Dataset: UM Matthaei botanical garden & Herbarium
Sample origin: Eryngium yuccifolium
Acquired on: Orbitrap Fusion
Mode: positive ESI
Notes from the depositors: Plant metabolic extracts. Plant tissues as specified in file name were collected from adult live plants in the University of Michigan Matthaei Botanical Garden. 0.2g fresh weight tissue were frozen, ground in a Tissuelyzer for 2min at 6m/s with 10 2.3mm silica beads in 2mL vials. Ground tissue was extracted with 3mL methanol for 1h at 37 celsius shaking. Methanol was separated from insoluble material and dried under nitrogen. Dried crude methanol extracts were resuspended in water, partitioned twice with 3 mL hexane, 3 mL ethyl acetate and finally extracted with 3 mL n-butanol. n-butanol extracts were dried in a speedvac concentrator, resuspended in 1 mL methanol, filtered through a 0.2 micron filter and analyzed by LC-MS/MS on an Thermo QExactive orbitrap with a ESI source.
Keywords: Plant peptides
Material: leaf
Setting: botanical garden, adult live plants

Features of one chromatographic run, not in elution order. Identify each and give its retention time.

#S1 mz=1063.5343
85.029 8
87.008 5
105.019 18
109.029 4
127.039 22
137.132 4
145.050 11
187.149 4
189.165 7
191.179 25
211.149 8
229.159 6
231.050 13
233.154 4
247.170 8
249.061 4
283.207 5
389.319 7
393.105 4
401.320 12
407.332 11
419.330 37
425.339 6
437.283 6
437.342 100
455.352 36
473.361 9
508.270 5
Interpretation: Ion C51H83O23+, likely [M+H]+ of C51H82O23; structure open. Confidence 0.95. RT 308 s.
Annotated peaks: 85.029 = C4H5O2+ | 87.008 = C3H3O3+ | 105.019 = C3H5O4+ | 109.029 = C6H5O2+ | 127.039 = C6H7O3+ | 137.132 = C10H17+ | 145.050 = C6H9O4+ | 187.149 = C14H19+ | 189.165 = C14H21+ | 191.179 = C14H23+ | 211.149 = C16H19+ | 229.159 = C16H21O+ | 231.050 = C9H11O7+ | 233.154 = C15H21O2+ | 247.170 = C16H23O2+ | 249.061 = C9H13O8+ | 283.207 = C20H27O+ | 393.105 = C15H21O12+ | 401.320 = C30H41+ | 407.332 = C29H43O+ | 437.342 = C30H45O2+ | 455.352 = C30H47O3+

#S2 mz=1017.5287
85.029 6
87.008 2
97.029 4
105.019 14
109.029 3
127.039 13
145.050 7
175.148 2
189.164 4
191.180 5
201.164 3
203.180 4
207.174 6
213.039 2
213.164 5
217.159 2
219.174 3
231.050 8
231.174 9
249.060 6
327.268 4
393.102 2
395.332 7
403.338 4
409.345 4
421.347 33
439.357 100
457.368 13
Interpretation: Composition C50H81O21+; not identified further. Confidence 0.99. RT 332 s.
Annotated peaks: 85.029 = C4H5O2+ | 97.029 = C5H5O2+ | 105.019 = C3H5O4+ | 127.039 = C6H7O3+ | 145.050 = C6H9O4+ | 191.180 = C14H23+ | 207.174 = C14H23O+ | 213.164 = C16H21+ | 231.050 = C9H11O7+ | 231.174 = C16H23O+ | 249.060 = C9H13O8+ | 395.332 = C28H43O+ | 403.338 = C30H43+ | 421.347 = C30H45O+ | 439.357 = C30H47O2+ | 457.368 = C30H49O3+

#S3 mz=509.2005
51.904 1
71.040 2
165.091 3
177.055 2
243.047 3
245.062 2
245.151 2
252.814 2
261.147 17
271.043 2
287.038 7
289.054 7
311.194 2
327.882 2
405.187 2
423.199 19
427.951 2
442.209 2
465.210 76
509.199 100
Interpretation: Ion C23H34NaO11+, likely [M+Na]+ of C23H34O11; structure open. Confidence 0.98. RT 319 s.
Annotated peaks: 261.147 = C14H22NaO3+ | 287.038 = C9H12NaO9+ | 289.054 = C9H14NaO9+ | 423.199 = C20H32NaO8+ (C3H2O3 lost) | 465.210 = C22H34NaO9+ (CO2 lost) | 509.199 = precursor

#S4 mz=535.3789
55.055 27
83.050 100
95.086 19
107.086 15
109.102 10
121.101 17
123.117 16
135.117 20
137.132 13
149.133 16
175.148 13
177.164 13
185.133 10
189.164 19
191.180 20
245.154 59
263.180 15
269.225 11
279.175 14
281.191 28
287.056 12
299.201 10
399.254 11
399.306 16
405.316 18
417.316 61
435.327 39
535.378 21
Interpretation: Ion formula probably C35H51O4+. Likely class: Prenol lipids. Confidence 0.89. RT 346 s.
Annotated peaks: 55.055 = C4H7+ | 83.050 = C5H7O+ | 95.086 = C7H11+ | 107.086 = C8H11+ | 109.102 = C8H13+ | 121.101 = C9H13+ | 123.117 = C9H15+ | 135.117 = C10H15+ | 137.132 = C10H17+ | 149.133 = C11H17+ | 175.148 = C13H19+ | 177.164 = C13H21+ | 185.133 = C14H17+ | 189.164 = C14H21+ | 191.180 = C14H23+ | 245.154 = C16H21O2+ | 263.180 = C20H23+ | 279.175 = C20H23O+ | 281.191 = C20H25O+ | 299.201 = C20H27O2+ | 399.254 = C25H35O4+ | 399.306 = C30H39+ | 405.316 = C29H41O+ | 417.316 = C30H41O+ | 435.327 = C30H43O2+ | 535.378 = precursor

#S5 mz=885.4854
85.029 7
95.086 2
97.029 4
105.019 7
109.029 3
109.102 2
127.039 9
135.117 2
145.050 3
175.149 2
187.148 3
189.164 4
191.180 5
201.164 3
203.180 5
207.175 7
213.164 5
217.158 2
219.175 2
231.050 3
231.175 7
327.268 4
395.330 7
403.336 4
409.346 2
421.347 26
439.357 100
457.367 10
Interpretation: Composition C45H73O17+; not identified further. Confidence 0.96. RT 338 s.
Annotated peaks: 85.029 = C4H5O2+ | 105.019 = C3H5O4+ | 127.039 = C6H7O3+ | 189.164 = C14H21+ | 191.180 = C14H23+ | 203.180 = C15H23+ | 207.175 = C14H23O+ | 213.164 = C16H21+ | 231.175 = C16H23O+ | 421.347 = C30H45O+ | 439.357 = C30H47O2+

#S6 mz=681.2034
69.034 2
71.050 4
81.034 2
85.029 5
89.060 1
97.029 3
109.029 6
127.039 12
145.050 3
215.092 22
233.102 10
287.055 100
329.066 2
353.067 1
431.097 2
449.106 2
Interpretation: Level 3: related to the [M+H]+ ion of kaempferol-3-O-hexoxyl-hexoside, O=c1c(OC2OC(COC3OC(CO)C(O)C(O)C3O)C(O)C(O)C2O)c(-c2ccc(O)cc2)oc2cc(O)cc(O)c12, with +C4H6O (+70.0419 Da). That gives C31H36O17 ([M+H]+). RT 297 s.
Annotated peaks: 69.034 = C4H5O+ | 81.034 = C5H5O+ | 85.029 = C4H5O2+ | 97.029 = C5H5O2+ | 109.029 = C6H5O2+ | 127.039 = C6H7O3+ | 145.050 = C6H9O4+ | 215.092 = C10H15O5+ | 233.102 = C10H17O6+ | 287.055 = C15H11O6+

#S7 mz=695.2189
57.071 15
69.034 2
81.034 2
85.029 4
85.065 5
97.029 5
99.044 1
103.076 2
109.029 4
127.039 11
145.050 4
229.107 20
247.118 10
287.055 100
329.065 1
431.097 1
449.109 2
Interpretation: Composition C32H39O17+; not identified further. Confidence 0.99. RT 309 s.
Annotated peaks: 57.071 = C4H9+ | 85.029 = C4H5O2+ | 85.065 = C5H9O+ | 97.029 = C5H5O2+ | 109.029 = C6H5O2+ | 127.039 = C6H7O3+ | 145.050 = C6H9O4+ | 229.107 = C11H17O5+ | 247.118 = C11H19O6+ | 287.055 = C15H11O6+

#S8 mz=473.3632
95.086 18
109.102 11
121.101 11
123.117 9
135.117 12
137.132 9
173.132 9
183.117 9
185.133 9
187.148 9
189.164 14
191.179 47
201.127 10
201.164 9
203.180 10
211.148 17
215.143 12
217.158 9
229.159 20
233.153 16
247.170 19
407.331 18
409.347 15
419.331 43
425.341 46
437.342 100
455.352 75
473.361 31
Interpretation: Composition C30H49O4+; not identified further. Likely class: Prenol lipids. Confidence 1.00. RT 338 s.
Annotated peaks: 95.086 = C7H11+ | 109.102 = C8H13+ | 121.101 = C9H13+ | 123.117 = C9H15+ | 135.117 = C10H15+ | 137.132 = C10H17+ | 173.132 = C13H17+ | 183.117 = C14H15+ | 185.133 = C14H17+ | 187.148 = C14H19+ | 189.164 = C14H21+ | 191.179 = C14H23+ | 201.127 = C14H17O+ | 201.164 = C15H21+ | 203.180 = C15H23+ | 211.148 = C16H19+ | 215.143 = C15H19O+ | 229.159 = C16H21O+ | 247.170 = C16H23O2+ | 407.331 = C29H43O+ (CH6O3 lost) | 409.347 = C29H45O+ (CH2O2 + H2O lost) | 419.331 = C30H43O+ (3 H2O lost) | 425.341 = C29H45O2+ (CH4O2 lost) | 437.342 = C30H45O2+ (2 H2O lost) | 455.352 = C30H47O3+ (H2O lost) | 473.361 = precursor

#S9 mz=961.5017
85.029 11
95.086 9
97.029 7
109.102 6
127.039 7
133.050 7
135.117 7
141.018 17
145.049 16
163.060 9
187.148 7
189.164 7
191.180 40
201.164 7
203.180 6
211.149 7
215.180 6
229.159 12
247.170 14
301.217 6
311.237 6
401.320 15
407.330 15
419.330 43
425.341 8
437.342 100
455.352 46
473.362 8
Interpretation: Ion C47H77O20+, likely [M+H]+ of C47H76O20; structure open. Confidence 0.99. RT 338 s.
Annotated peaks: 85.029 = C4H5O2+ | 95.086 = C7H11+ | 97.029 = C5H5O2+ | 109.102 = C8H13+ | 127.039 = C6H7O3+ | 133.050 = C5H9O4+ | 135.117 = C10H15+ | 141.018 = C6H5O4+ | 145.049 = C6H9O4+ | 163.060 = C6H11O5+ | 187.148 = C14H19+ | 189.164 = C14H21+ | 191.180 = C14H23+ | 201.164 = C15H21+ | 203.180 = C15H23+ | 211.149 = C16H19+ | 215.180 = C16H23+ | 229.159 = C16H21O+ | 247.170 = C16H23O2+ | 301.217 = C20H29O2+ | 311.237 = C22H31O+ | 401.320 = C30H41+ | 437.342 = C30H45O2+ | 455.352 = C30H47O3+ | 473.362 = C30H49O4+

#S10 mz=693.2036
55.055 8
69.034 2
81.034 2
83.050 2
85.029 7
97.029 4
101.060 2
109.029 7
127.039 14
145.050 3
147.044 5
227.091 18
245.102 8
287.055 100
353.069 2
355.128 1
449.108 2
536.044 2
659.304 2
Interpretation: Composition C32H37O17+; not identified further. Confidence 0.96. RT 305 s.
Annotated peaks: 55.055 = C4H7+ | 85.029 = C4H5O2+ | 97.029 = C5H5O2+ | 109.029 = C6H5O2+ | 127.039 = C6H7O3+ | 147.044 = C9H7O2+ | 227.091 = C11H15O5+ | 245.102 = C11H17O6+ | 287.055 = C15H11O6+

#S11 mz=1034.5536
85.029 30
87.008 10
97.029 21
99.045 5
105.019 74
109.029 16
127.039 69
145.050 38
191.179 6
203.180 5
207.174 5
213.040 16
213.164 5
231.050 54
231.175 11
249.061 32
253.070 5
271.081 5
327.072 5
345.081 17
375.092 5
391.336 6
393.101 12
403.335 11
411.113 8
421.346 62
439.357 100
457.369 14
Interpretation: Ion C50H84NO21+, likely [M+NH4]+ of C50H80O21; structure open. Likely class: Prenol lipids. Confidence 0.96. RT 339 s.
Annotated peaks: 85.029 = C4H5O2+ | 87.008 = C3H3O3+ | 97.029 = C5H5O2+ | 99.045 = C5H7O2+ | 105.019 = C3H5O4+ | 109.029 = C6H5O2+ | 127.039 = C6H7O3+ | 145.050 = C6H9O4+ | 191.179 = C14H23+ | 203.180 = C15H23+ | 213.040 = C9H9O6+ | 213.164 = C16H21+ | 231.050 = C9H11O7+ | 231.175 = C16H23O+ | 249.061 = C9H13O8+ | 271.081 = C12H15O7+ | 327.072 = C14H15O9+ | 391.336 = C29H43+ | 393.101 = C25H15NO4+• | 421.346 = C30H45O+ | 439.357 = C30H47O2+ | 457.369 = C30H49O3+

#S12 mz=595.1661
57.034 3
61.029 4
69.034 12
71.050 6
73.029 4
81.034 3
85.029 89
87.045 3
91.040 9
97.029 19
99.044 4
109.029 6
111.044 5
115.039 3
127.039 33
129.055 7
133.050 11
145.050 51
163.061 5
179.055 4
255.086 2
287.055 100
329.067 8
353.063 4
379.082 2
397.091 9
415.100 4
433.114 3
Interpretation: Formula C27H30O15, ion [M+H]+. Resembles Kaempferol-3-O-glucosyl(1-2)rhamnoside (CC1OC(Oc2c(-c3ccc(O)cc3)oc3cc(O)cc(O)c3c2=O)C(OC2OC(CO)C(O)C(O)C2O)C(O)C1O) but not peak for peak; possibly an isomer. Could also be Kaempferol-7-O-neohesperidoside (CC1OC(OC2C(Oc3c(-c4ccc(O)cc4)oc4cc(O)cc(O)c4c3=O)OC(CO)C(O)C2O)C(O)C(O)C1O). RT 294 s.
Annotated peaks: 57.034 = C3H5O+ | 61.029 = C2H5O2+ | 69.034 = C4H5O+ | 71.050 = C4H7O+ | 73.029 = C3H5O2+ | 81.034 = C5H5O+ | 85.029 = C4H5O2+ | 87.045 = C4H7O2+ | 97.029 = C5H5O2+ | 99.044 = C5H7O2+ | 111.044 = C6H7O2+ | 127.039 = C6H7O3+ | 129.055 = C6H9O3+ | 145.050 = C6H9O4+ | 163.061 = C6H11O5+ | 287.055 = C15H11O6+ | 329.067 = C17H13O7+ | 433.114 = C21H21O10+
